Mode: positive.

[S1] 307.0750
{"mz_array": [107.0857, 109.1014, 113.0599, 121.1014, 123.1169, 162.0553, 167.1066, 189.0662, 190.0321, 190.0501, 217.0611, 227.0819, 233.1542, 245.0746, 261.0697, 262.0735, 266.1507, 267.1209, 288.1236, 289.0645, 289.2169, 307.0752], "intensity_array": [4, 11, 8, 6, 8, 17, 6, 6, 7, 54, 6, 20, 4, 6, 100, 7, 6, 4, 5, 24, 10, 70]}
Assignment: Composition C14H15N2O4S+; not identified further. Retention time: 251 s.
Peak formulas, by exact mass: 113.0599 C6H9O2+ loss of C8H6N2O2S; 162.0553 C9H8NO2+ loss of C5H7NO2S; 189.0662 C10H9N2O2+ loss of C4H6O2S; 190.0321 C10H8NOS+ loss of C4H7NO3; 190.0501 C10H8NO3+ loss of C4H7NOS; 217.0611 C11H9N2O3+ loss of C3H6OS; 227.0819 C13H11N2O2+ loss of CH4O2S; 245.0746 C13H13N2OS+ loss of CH2O3; 261.0697 C13H13N2O2S+ loss of CH2O2; 289.0645 C14H13N2O3S+ loss of H2O; 307.0752 precursor

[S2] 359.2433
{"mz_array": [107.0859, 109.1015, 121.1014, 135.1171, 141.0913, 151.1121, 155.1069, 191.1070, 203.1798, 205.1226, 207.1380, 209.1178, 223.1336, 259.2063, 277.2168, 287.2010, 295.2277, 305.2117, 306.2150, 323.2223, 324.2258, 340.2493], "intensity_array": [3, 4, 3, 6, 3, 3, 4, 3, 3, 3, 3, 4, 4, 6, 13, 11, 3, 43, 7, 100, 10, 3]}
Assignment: Ion C19H35O6+, likely [M+H]+ of C19H34O6; structure open. Retention time: 254 s.
Peak formulas, by exact mass: 135.1171 C10H15+; 259.2063 C18H27O+ loss of CH8O5; 277.2168 C18H29O2+ loss of CH6O4; 287.2010 C19H27O2+ loss of H8O4; 305.2117 C19H29O3+ loss of 3 H2O; 323.2223 C19H31O4+ loss of 2 H2O

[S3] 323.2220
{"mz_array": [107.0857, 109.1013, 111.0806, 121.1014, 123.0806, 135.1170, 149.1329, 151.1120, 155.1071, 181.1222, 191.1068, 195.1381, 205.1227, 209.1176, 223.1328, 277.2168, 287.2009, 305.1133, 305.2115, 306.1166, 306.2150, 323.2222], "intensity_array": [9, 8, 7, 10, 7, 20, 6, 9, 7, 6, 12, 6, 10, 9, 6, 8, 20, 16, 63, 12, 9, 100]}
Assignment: Composition C19H31O4+; not identified further. Possibly an in-source product of S2. Retention time: 254 s.
Peak formulas, by exact mass: 107.0857 C8H11+; 109.1013 C8H13+; 111.0806 C7H11O+; 121.1014 C9H13+; 123.0806 C8H11O+; 135.1170 C10H15+ loss of C9H16O4; 149.1329 C11H17+ loss of C8H14O4; 151.1120 C10H15O+ loss of C9H16O3; 155.1071 C9H15O2+ loss of C10H16O2; 181.1222 C11H17O2+ loss of C8H14O2; 191.1068 C12H15O2+ loss of C7H16O2; 195.1381 C12H19O2+ loss of C7H12O2; 205.1227 C13H17O2+ loss of C6H14O2; 209.1176 C12H17O3+ loss of C7H14O; 223.1328 C13H19O3+ loss of C6H12O; 277.2168 C18H29O2+ loss of CH2O2; 287.2009 C19H27O2+ loss of 2 H2O; 305.2115 C19H29O3+ loss of H2O; 323.2222 precursor

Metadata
Source: Streptomyces sp.
Instrument: Q Exactive
Study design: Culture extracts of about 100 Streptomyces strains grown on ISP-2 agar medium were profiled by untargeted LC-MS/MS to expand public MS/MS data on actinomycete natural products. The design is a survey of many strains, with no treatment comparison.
This injection: material: culture extract; time: 14 days; extract: methanol; medium: ISP-2 agar; method: C18 reversed phase, positive mode DDA, Q Exactive
Title: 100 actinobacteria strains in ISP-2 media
